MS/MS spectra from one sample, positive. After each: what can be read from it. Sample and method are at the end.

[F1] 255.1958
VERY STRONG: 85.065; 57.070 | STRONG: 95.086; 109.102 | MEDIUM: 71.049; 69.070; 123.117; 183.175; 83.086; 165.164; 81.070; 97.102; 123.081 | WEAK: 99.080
Ion formula C15H27O3+; adduct and structure open. Confidence 1.00. Observed at 6.0 min.
Peak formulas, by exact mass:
m/z 57.070 C4H9+
m/z 69.070 C5H9+
m/z 71.049 C4H7O+
m/z 81.070 C6H9+
m/z 83.086 C6H11+
m/z 85.065 C5H9O+
m/z 95.086 C7H11+
m/z 97.102 C7H13+
m/z 99.080 C6H11O+
m/z 109.102 C8H13+
m/z 123.081 C8H11O+
m/z 123.117 C9H15+
m/z 165.164 C12H21+ (C3H6O3 lost)
m/z 183.175 C12H23O+ (C3H4O2 lost)

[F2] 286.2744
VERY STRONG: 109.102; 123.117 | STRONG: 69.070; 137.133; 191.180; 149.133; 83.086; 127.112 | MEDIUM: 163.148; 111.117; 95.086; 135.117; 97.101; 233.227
C17H36NO2+; most likely C17H32O2 as [M+NH4]+. No structure assigned. Confidence 0.97. Observed at 6.1 min.
Peak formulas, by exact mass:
m/z 69.070 C5H9+
m/z 83.086 C6H11+
m/z 95.086 C7H11+
m/z 97.101 C7H13+
m/z 109.102 C8H13+
m/z 111.117 C8H15+
m/z 123.117 C9H15+
m/z 127.112 C8H15O+
m/z 135.117 C10H15+
m/z 137.133 C10H17+
m/z 149.133 C11H17+
m/z 191.180 C14H23+ (C3H13NO2 lost)
m/z 233.227 C17H29+ (2 H2O + NH3 lost)

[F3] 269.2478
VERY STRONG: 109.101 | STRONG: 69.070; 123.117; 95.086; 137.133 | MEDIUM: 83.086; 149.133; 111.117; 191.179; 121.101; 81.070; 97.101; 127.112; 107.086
C17H33O2+; most likely C17H32O2 as [M+H]+. No structure assigned. Confidence 0.86. Observed at 6.1 min.
Peak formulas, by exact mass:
m/z 69.070 C5H9+
m/z 81.070 C6H9+
m/z 83.086 C6H11+
m/z 95.086 C7H11+
m/z 97.101 C7H13+
m/z 107.086 C8H11+
m/z 109.101 C8H13+
m/z 111.117 C8H15+
m/z 121.101 C9H13+
m/z 123.117 C9H15+
m/z 127.112 C8H15O+
m/z 137.133 C10H17+
m/z 191.179 C14H23+ (C3H10O2 lost)
Chance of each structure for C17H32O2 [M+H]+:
CC(O)CC1C(C)(O)CCC2C(C)(C)CCCC21C: 0.16
other: 0.84

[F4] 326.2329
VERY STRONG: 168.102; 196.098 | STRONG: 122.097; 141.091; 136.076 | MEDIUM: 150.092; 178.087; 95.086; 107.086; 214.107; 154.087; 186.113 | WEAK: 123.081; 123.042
C18H32NO4+; most likely C18H31NO4 as [M+H]+. No structure assigned. Confidence 0.97. Observed at 6.1 min.
Peak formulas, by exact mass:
m/z 95.086 C7H11+
m/z 107.086 C8H11+
m/z 122.097 C8H12N+
m/z 123.081 C8H11O+
m/z 136.076 C8H10NO+
m/z 141.091 C8H13O2+
m/z 150.092 C9H12NO+
m/z 154.087 C8H12NO2+
m/z 168.102 C9H14NO2+
m/z 178.087 C10H12NO2+
m/z 186.113 C9H16NO3+
m/z 196.098 C10H14NO3+
m/z 214.107 C10H16NO4+

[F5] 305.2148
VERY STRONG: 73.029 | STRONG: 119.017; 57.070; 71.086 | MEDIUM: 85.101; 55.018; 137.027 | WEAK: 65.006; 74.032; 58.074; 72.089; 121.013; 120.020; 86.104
C16H33O3S+; most likely C16H32O3S as [M+H]+. No structure assigned. Confidence 0.98. Observed at 6.2 min.
Peak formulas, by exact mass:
m/z 55.018 C3H3O+
m/z 57.070 C4H9+
m/z 65.006 CH5OS+
m/z 71.086 C5H11+
m/z 73.029 C3H5O2+
m/z 85.101 C6H13+
m/z 119.017 C4H7O2S+
m/z 137.027 C4H9O3S+
Chance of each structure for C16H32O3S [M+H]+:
CCCCCCCCCCCCOC(=O)CC[S+](C)[O-] (in silico): 0.16
other: 0.84

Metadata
Organism or sample type: Homo sapiens
MS platform: Q Exactive
Material: tooth crown (enamel and dentin)
Method: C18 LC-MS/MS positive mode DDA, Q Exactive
Treatment: no bleaching (control)
Data set: phase 3 300 human teeth samples
